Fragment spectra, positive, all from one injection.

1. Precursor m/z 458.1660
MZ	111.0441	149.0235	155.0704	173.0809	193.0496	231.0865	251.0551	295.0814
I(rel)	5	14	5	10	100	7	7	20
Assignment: Ion C20H28NO11+, likely [M+NH4]+ of C20H24O11; structure open. tR 7.0 min.
Assigned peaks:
- m/z 111.0441 C6H7O2+
- m/z 149.0235 C8H5O3+
- m/z 155.0704 C8H11O3+
- m/z 173.0809 C8H13O4+
- m/z 193.0496 C10H9O4+
- m/z 231.0865 C10H15O6+
- m/z 251.0551 C12H11O6+
- m/z 295.0814 C14H15O7+ loss of C6H13NO4

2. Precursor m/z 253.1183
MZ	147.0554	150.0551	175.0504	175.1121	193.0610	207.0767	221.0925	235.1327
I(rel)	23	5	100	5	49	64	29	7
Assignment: Ion C12H17N2O4+, likely [M+H]+ of C12H16N2O4; structure open. Class: Benzene and substituted derivatives. tR 7.0 min.
Assigned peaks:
- m/z 147.0554 C8H7N2O+ loss of C4H10O3
- m/z 150.0551 C8H8NO2+ loss of C4H9NO2
- m/z 175.0504 C9H7N2O2+ loss of C3H10O2
- m/z 193.0610 C9H9N2O3+ loss of C3H8O
- m/z 207.0767 C10H11N2O3+ loss of C2H6O
- m/z 221.0925 C11H13N2O3+ loss of CH4O

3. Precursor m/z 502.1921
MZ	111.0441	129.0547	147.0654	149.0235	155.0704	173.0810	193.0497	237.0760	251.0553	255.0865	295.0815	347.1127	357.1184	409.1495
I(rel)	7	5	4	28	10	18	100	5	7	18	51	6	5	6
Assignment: Ion C22H32NO12+, likely [M+NH4]+ of C22H28O12; structure open. Class: Carboxylic acids and derivatives. tR 7.1 min.
Assigned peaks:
- m/z 111.0441 C6H7O2+
- m/z 129.0547 C6H9O3+
- m/z 147.0654 C6H11O4+
- m/z 149.0235 C8H5O3+
- m/z 155.0704 C8H11O3+
- m/z 173.0810 C8H13O4+
- m/z 193.0497 C10H9O4+
- m/z 237.0760 C12H13O5+
- m/z 251.0553 C12H11O6+
- m/z 255.0865 C12H15O6+
- m/z 295.0815 C14H15O7+
- m/z 357.1184 C16H21O9+ loss of C6H11NO3
- m/z 409.1495 C20H25O9+ loss of C2H7NO3

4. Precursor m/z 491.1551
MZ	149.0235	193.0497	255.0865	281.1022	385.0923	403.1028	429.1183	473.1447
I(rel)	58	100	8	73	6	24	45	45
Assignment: The ion is C24H27O11+. Class: Carboxylic acids and derivatives. tR 7.6 min.
Assigned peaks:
- m/z 149.0235 C8H5O3+
- m/z 193.0497 C10H9O4+
- m/z 255.0865 C12H15O6+
- m/z 281.1022 C14H17O6+
- m/z 385.0923 C20H17O8+ loss of C4H10O3
- m/z 403.1028 C20H19O9+ loss of C4H8O2
- m/z 429.1183 C22H21O9+ loss of C2H6O2
- m/z 473.1447 C24H25O10+ loss of H2O

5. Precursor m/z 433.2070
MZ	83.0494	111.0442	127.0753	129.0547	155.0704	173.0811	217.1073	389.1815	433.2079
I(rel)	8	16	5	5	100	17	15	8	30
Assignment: The ion is C20H33O10+. Class: Carboxylic acids and derivatives. tR 7.6 min.
Assigned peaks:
- m/z 83.0494 C5H7O+
- m/z 111.0442 C6H7O2+
- m/z 127.0753 C7H11O2+
- m/z 129.0547 C6H9O3+
- m/z 155.0704 C8H11O3+
- m/z 173.0811 C8H13O4+
- m/z 217.1073 C10H17O5+
- m/z 389.1815 C18H29O9+ loss of C2H4O
- m/z 433.2079 precursor

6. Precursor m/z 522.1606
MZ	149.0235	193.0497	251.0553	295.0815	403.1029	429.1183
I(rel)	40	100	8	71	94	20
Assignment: Ion C24H28NO12+, likely [M+NH4]+ of C24H24O12; structure open. tR 7.7 min.
Assigned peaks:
- m/z 149.0235 C8H5O3+
- m/z 193.0497 C10H9O4+
- m/z 251.0553 C12H11O6+
- m/z 295.0815 C14H15O7+
- m/z 403.1029 C20H19O9+ loss of C4H9NO3
- m/z 429.1183 C22H21O9+ loss of C2H7NO3

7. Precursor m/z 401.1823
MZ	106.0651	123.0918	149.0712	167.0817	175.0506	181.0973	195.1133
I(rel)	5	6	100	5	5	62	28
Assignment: Ion C20H25N4O5+, likely [M+H]+ of C20H24N4O5; structure open. tR 7.7 min.
Assigned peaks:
- m/z 106.0651 C7H8N+
- m/z 123.0918 C7H11N2+
- m/z 149.0712 C8H9N2O+
- m/z 167.0817 C8H11N2O2+
- m/z 175.0506 C9H7N2O2+
- m/z 181.0973 C9H13N2O2+
- m/z 195.1133 C10H15N2O2+

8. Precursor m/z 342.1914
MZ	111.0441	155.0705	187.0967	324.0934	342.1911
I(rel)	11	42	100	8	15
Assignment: The ion is C17H28NO6+. tR 7.7 min.
Assigned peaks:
- m/z 111.0441 C6H7O2+
- m/z 155.0705 C8H11O3+ loss of C9H17NO3
- m/z 187.0967 C9H15O4+ loss of C8H13NO2
- m/z 342.1911 precursor

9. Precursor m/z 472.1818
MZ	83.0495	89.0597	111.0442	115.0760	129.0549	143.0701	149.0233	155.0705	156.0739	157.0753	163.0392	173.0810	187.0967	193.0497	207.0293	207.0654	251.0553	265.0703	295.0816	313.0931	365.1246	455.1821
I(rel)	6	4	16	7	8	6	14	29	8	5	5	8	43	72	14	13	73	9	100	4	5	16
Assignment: Best ion formula, uncertain: C21H30NO11+. tR 8.3 min.
Assigned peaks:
- m/z 83.0495 C5H7O+
- m/z 89.0597 C4H9O2+
- m/z 111.0442 C6H7O2+
- m/z 115.0760 C6H11O2+
- m/z 129.0549 C6H9O3+
- m/z 143.0701 C7H11O3+
- m/z 149.0233 C8H5O3+
- m/z 155.0705 C8H11O3+
- m/z 163.0392 C9H7O3+
- m/z 173.0810 C8H13O4+
- m/z 187.0967 C9H15O4+
- m/z 193.0497 C10H9O4+
- m/z 207.0293 C10H7O5+
- m/z 207.0654 C11H11O4+
- m/z 251.0553 C12H11O6+
- m/z 265.0703 C13H13O6+
- m/z 295.0816 C14H15O7+ loss of C7H15NO4
- m/z 313.0931 C14H17O8+ loss of C7H13NO3
- m/z 365.1246 C18H21O8+ loss of C3H9NO3

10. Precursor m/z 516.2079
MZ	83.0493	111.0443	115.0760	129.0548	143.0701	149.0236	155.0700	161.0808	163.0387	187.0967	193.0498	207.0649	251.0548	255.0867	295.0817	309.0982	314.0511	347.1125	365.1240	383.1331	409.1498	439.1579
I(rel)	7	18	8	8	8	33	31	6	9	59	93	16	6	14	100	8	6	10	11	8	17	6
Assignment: Ion C23H34NO12+, likely [M+NH4]+ of C23H30O12; structure open. tR 8.3 min.
Assigned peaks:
- m/z 83.0493 C5H7O+
- m/z 111.0443 C6H7O2+
- m/z 115.0760 C6H11O2+
- m/z 129.0548 C6H9O3+
- m/z 143.0701 C7H11O3+
- m/z 149.0236 C8H5O3+
- m/z 155.0700 C8H11O3+
- m/z 161.0808 C7H13O4+
- m/z 163.0387 C9H7O3+
- m/z 187.0967 C9H15O4+
- m/z 193.0498 C10H9O4+
- m/z 207.0649 C11H11O4+
- m/z 251.0548 C12H11O6+
- m/z 255.0867 C12H15O6+
- m/z 295.0817 C14H15O7+
- m/z 309.0982 C15H17O7+
- m/z 314.0511 C12H12NO9+
- m/z 365.1240 C18H21O8+ loss of C5H13NO4
- m/z 383.1331 C18H23O9+ loss of C5H11NO3
- m/z 409.1498 C20H25O9+ loss of C3H9NO3

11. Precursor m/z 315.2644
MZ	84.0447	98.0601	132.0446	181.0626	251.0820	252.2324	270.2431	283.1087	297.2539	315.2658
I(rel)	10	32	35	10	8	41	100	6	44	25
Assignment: Ion C17H35N2O3+, likely [M+H]+ of C17H34N2O3; structure open. Class: Carboxylic acids and derivatives. tR 8.4 min.
Chance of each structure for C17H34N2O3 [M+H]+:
- 5-amino-4-(dodecylamino)-5-oxopentanoic acid, CCCCCCCCCCCCNC(CCC(=O)O)C(N)=O: 32%
- none of these: 68%
Assigned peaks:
- m/z 84.0447 C4H6NO+
- m/z 98.0601 C5H8NO+
- m/z 252.2324 C16H30NO+ loss of CH5NO2
- m/z 270.2431 C16H32NO2+ loss of CH3NO
- m/z 297.2539 C17H33N2O2+ loss of H2O
- m/z 315.2658 precursor

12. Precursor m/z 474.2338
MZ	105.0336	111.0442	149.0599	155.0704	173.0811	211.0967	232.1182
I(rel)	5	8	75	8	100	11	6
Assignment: Best ion formula, uncertain: C22H36NO10+. This ion alone may not settle the call. tR 8.4 min.
Assigned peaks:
- m/z 105.0336 C7H5O+
- m/z 111.0442 C6H7O2+
- m/z 149.0599 C9H9O2+
- m/z 155.0704 C8H11O3+
- m/z 173.0811 C8H13O4+
- m/z 211.0967 C11H15O4+
- m/z 232.1182 C10H18NO5+

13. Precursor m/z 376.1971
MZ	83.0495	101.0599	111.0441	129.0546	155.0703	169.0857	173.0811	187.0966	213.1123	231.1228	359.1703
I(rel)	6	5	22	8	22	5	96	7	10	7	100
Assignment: Ion C17H30NO8+, likely [M+NH4]+ of C17H26O8; structure open. tR 8.4 min.
Assigned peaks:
- m/z 83.0495 C5H7O+
- m/z 101.0599 C5H9O2+
- m/z 111.0441 C6H7O2+
- m/z 129.0546 C6H9O3+
- m/z 155.0703 C8H11O3+
- m/z 169.0857 C9H13O3+
- m/z 173.0811 C8H13O4+
- m/z 187.0966 C9H15O4+ loss of C8H15NO4
- m/z 213.1123 C11H17O4+ loss of C6H13NO4
- m/z 231.1228 C11H19O5+ loss of C6H11NO3
- m/z 359.1703 C17H27O8+ loss of NH3

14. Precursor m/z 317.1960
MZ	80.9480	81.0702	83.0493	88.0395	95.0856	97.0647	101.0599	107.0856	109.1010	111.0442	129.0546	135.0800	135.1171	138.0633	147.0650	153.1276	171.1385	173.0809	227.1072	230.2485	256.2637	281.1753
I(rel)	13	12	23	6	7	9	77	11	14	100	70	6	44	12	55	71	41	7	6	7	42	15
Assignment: Ion C16H29O6+, likely [M+H]+ of C16H28O6; structure open. tR 8.7 min.
Assigned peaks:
- m/z 81.0702 C6H9+
- m/z 83.0493 C5H7O+
- m/z 95.0856 C7H11+
- m/z 97.0647 C6H9O+
- m/z 101.0599 C5H9O2+
- m/z 107.0856 C8H11+
- m/z 109.1010 C8H13+
- m/z 111.0442 C6H7O2+
- m/z 129.0546 C6H9O3+ loss of C10H20O3
- m/z 135.0800 C9H11O+ loss of C7H18O5
- m/z 135.1171 C10H15+ loss of C6H14O6
- m/z 147.0650 C6H11O4+ loss of C10H18O2
- m/z 153.1276 C10H17O+ loss of C6H12O5
- m/z 171.1385 C10H19O2+ loss of C6H10O4
- m/z 173.0809 C8H13O4+ loss of C8H16O2
- m/z 281.1753 C16H25O4+ loss of 2 H2O

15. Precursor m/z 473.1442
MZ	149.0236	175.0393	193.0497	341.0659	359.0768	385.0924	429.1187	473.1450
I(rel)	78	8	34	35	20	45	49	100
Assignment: The ion is C24H25O10+. Class: Carboxylic acids and derivatives. tR 8.8 min.
Assigned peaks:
- m/z 149.0236 C8H5O3+
- m/z 175.0393 C10H7O3+
- m/z 193.0497 C10H9O4+
- m/z 341.0659 C18H13O7+ loss of C6H12O3
- m/z 359.0768 C18H15O8+ loss of C6H10O2
- m/z 385.0924 C20H17O8+ loss of C4H8O2
- m/z 429.1187 C22H21O9+ loss of C2H4O
- m/z 473.1450 precursor

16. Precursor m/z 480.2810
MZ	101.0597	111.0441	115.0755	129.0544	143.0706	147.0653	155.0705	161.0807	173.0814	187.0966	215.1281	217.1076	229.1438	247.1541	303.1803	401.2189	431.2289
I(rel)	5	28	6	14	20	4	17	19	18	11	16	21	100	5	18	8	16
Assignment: Ion C22H42NO10+, likely [M+NH4]+ of C22H38O10; structure open. Class: Carboxylic acids and derivatives. tR 8.9 min.
Assigned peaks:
- m/z 101.0597 C5H9O2+
- m/z 111.0441 C6H7O2+
- m/z 115.0755 C6H11O2+
- m/z 129.0544 C6H9O3+
- m/z 143.0706 C7H11O3+
- m/z 147.0653 C6H11O4+
- m/z 155.0705 C8H11O3+
- m/z 161.0807 C7H13O4+
- m/z 173.0814 C8H13O4+
- m/z 187.0966 C9H15O4+
- m/z 215.1281 C11H19O4+
- m/z 217.1076 C10H17O5+
- m/z 229.1438 C12H21O4+
- m/z 247.1541 C12H23O5+
- m/z 303.1803 C15H27O6+ loss of C7H15NO4
- m/z 401.2189 C20H33O8+ loss of C2H9NO2
- m/z 431.2289 C21H35O9+ loss of CH7NO

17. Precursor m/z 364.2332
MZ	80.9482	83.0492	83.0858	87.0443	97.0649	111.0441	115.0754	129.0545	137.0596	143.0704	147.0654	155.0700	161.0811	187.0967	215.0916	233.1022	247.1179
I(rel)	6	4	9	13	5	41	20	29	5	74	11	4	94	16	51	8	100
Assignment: Ion C17H34NO7+, likely [M+NH4]+ of C17H30O7; structure open. tR 9.1 min.
Assigned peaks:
- m/z 83.0492 C5H7O+
- m/z 83.0858 C6H11+
- m/z 87.0443 C4H7O2+
- m/z 97.0649 C6H9O+
- m/z 111.0441 C6H7O2+
- m/z 115.0754 C6H11O2+
- m/z 129.0545 C6H9O3+
- m/z 137.0596 C8H9O2+
- m/z 143.0704 C7H11O3+
- m/z 147.0654 C6H11O4+
- m/z 155.0700 C8H11O3+
- m/z 161.0811 C7H13O4+
- m/z 187.0967 C9H15O4+ loss of C8H19NO3
- m/z 233.1022 C10H17O6+ loss of C7H17NO
- m/z 247.1179 C11H19O6+ loss of C6H15NO

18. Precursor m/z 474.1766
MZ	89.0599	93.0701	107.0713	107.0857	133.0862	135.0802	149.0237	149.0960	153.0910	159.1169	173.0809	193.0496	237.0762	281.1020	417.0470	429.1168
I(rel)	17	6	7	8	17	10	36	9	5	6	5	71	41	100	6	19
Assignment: Precursor ion composition C24H28NO9+; no structure assigned. tR 9.2 min.
Assigned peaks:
- m/z 89.0599 C4H9O2+
- m/z 93.0701 C7H9+
- m/z 107.0713 C4H11O3+
- m/z 107.0857 C8H11+
- m/z 133.0862 C6H13O3+
- m/z 135.0802 C9H11O+
- m/z 149.0237 C8H5O3+
- m/z 149.0960 C10H13O+
- m/z 153.0910 C9H13O2+
- m/z 159.1169 C12H15+
- m/z 173.0809 C8H13O4+
- m/z 193.0496 C10H9O4+
- m/z 237.0762 C12H13O5+
- m/z 281.1020 C14H17O6+ loss of C10H11NO3

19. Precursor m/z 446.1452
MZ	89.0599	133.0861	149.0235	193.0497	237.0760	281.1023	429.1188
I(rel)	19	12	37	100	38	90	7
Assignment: Ion C22H24NO9+, likely [M+NH4]+ of C22H20O9; structure open. Class: Carboxylic acids and derivatives. tR 9.2 min.
Chance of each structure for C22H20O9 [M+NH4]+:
- O=C1OCCOCCOC(=O)c2ccccc2C(=O)OCCOC(=O)c2ccccc21: 46%
- O=C1OCCOCCOC(=O)c2ccc(cc2)C(=O)OCCOC(=O)c2ccc1cc2: 20%
- none of these: 34%
Assigned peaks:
- m/z 89.0599 C4H9O2+
- m/z 133.0861 C6H13O3+
- m/z 149.0235 C8H5O3+
- m/z 193.0497 C10H9O4+
- m/z 237.0760 C12H13O5+
- m/z 281.1023 C14H17O6+ loss of C8H7NO3
- m/z 429.1188 C22H21O9+ loss of NH3

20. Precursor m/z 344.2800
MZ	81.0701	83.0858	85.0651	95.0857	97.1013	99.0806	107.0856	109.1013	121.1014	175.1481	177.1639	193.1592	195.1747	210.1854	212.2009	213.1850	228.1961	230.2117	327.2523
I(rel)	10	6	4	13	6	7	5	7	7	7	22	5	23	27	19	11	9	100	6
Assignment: The ion is C19H38NO4+. tR 9.3 min.
Assigned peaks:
- m/z 81.0701 C6H9+
- m/z 83.0858 C6H11+
- m/z 85.0651 C5H9O+
- m/z 95.0857 C7H11+
- m/z 97.1013 C7H13+
- m/z 99.0806 C6H11O+
- m/z 107.0856 C8H11+
- m/z 109.1013 C8H13+
- m/z 121.1014 C9H13+
- m/z 175.1481 C13H19+ loss of C6H19NO4
- m/z 177.1639 C13H21+ loss of C6H17NO4
- m/z 195.1747 C13H23O+ loss of C6H15NO3
- m/z 210.1854 C13H24NO+ loss of C6H14O3
- m/z 212.2009 C13H26NO+ loss of C6H12O3
- m/z 213.1850 C13H25O2+ loss of C6H13NO2
- m/z 228.1961 C13H26NO2+ loss of C6H12O2
- m/z 230.2117 C13H28NO2+ loss of C6H10O2
- m/z 327.2523 C19H35O4+ loss of NH3

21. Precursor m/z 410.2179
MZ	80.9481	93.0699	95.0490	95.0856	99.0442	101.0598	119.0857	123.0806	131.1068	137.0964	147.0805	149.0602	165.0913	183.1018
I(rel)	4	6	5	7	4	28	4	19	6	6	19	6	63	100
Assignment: Ion C21H32NO7+, likely [M+NH4]+ of C21H28O7; structure open. tR 9.3 min.
Assigned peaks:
- m/z 93.0699 C7H9+
- m/z 95.0490 C6H7O+
- m/z 95.0856 C7H11+
- m/z 99.0442 C5H7O2+
- m/z 101.0598 C5H9O2+
- m/z 119.0857 C9H11+
- m/z 123.0806 C8H11O+
- m/z 131.1068 C7H15O2+
- m/z 137.0964 C9H13O+
- m/z 147.0805 C10H11O+
- m/z 149.0602 C9H9O2+
- m/z 165.0913 C10H13O2+
- m/z 183.1018 C10H15O3+

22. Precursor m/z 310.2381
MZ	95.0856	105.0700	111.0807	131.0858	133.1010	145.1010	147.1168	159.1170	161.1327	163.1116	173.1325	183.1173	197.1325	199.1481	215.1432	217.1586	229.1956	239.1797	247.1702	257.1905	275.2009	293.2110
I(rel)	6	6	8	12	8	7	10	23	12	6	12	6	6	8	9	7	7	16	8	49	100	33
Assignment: Ion C18H32NO3+, likely [M+NH4]+ of C18H28O3; structure open. tR 9.4 min.
Assigned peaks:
- m/z 95.0856 C7H11+
- m/z 105.0700 C8H9+
- m/z 111.0807 C7H11O+ loss of C11H21NO2
- m/z 131.0858 C10H11+ loss of C8H21NO3
- m/z 133.1010 C10H13+ loss of C8H19NO3
- m/z 145.1010 C11H13+ loss of C7H19NO3
- m/z 147.1168 C11H15+ loss of C7H17NO3
- m/z 159.1170 C12H15+ loss of C6H17NO3
- m/z 161.1327 C12H17+ loss of C6H15NO3
- m/z 163.1116 C11H15O+ loss of C7H17NO2
- m/z 197.1325 C15H17+ loss of C3H15NO3
- m/z 199.1481 C15H19+ loss of C3H13NO3
- m/z 215.1432 C15H19O+ loss of C3H13NO2
- m/z 217.1586 C15H21O+ loss of C3H11NO2
- m/z 229.1956 C17H25+ loss of CH7NO3
- m/z 239.1797 C18H23+ loss of H9NO3
- m/z 247.1702 C16H23O2+ loss of C2H9NO
- m/z 257.1905 C18H25O+ loss of 2 H2O + NH3
- m/z 275.2009 C18H27O2+ loss of H2O + NH3
- m/z 293.2110 C18H29O3+ loss of NH3

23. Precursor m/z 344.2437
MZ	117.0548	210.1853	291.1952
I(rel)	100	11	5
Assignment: Best ion formula, uncertain: C18H34NO5+. tR 9.4 min.
Assigned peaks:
- m/z 117.0548 C5H9O3+
- m/z 210.1853 C13H24NO+ loss of C5H10O4
- m/z 291.1952 C18H27O3+ loss of 2 H2O + NH3

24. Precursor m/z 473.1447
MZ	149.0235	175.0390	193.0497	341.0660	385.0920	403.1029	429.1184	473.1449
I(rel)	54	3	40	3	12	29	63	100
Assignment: The ion is C24H25O10+. tR 9.6 min.
Assigned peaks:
- m/z 149.0235 C8H5O3+
- m/z 175.0390 C10H7O3+
- m/z 193.0497 C10H9O4+
- m/z 341.0660 C18H13O7+ loss of C6H12O3
- m/z 385.0920 C20H17O8+ loss of C4H8O2
- m/z 403.1029 C20H19O9+ loss of C4H6O
- m/z 429.1184 C22H21O9+ loss of C2H4O
- m/z 473.1449 precursor

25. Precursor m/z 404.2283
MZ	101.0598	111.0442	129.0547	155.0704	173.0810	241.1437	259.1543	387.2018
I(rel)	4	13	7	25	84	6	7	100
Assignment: Ion C19H34NO8+, likely [M+NH4]+ of C19H30O8; structure open. Class: Carboxylic acids and derivatives. tR 9.6 min.
Chance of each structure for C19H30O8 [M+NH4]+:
- CC1(C)COC(=O)CCCCC(=O)OCCOC(=O)CCCCC(=O)OC1: 43%
- none of these: 57%
Assigned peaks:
- m/z 101.0598 C5H9O2+
- m/z 111.0442 C6H7O2+
- m/z 129.0547 C6H9O3+
- m/z 155.0704 C8H11O3+
- m/z 173.0810 C8H13O4+
- m/z 241.1437 C13H21O4+ loss of C6H13NO4
- m/z 259.1543 C13H23O5+ loss of C6H11NO3
- m/z 387.2018 C19H31O8+ loss of NH3

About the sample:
Source given for the study: environmental samples
MS platform: Q Exactive
Material: reef water dissolved organic matter
Setting: coral reef
Study: Moorea2021 Diel PearlJam Recharge
MassIVE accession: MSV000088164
